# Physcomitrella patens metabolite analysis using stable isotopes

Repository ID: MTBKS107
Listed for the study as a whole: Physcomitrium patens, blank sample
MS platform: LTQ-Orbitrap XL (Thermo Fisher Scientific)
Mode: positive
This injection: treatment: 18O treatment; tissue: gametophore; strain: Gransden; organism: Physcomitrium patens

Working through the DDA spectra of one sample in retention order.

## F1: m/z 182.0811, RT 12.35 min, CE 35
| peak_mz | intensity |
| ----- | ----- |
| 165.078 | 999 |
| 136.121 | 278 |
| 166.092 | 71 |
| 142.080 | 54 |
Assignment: Composition C9H12NO3+; not identified further.

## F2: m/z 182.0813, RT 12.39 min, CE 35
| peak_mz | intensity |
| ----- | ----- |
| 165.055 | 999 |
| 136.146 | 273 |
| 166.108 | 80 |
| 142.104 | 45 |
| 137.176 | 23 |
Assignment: Composition C9H12NO3+; not identified further.

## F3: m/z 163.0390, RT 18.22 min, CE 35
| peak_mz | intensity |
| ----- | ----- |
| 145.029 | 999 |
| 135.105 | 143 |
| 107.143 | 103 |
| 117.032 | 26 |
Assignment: Composition C9H7O3+; not identified further.
Ranked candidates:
- Caffeic acid, O=C(O)C=Cc1ccc(O)c(O)c1 as [M+H-H2O]+, p=26%
- 2H-chromene-5,6-dione, O=C1C=CC2=C(C=CCO2)C1=O as [M+H]+, p=3%
- none of these, p=71%
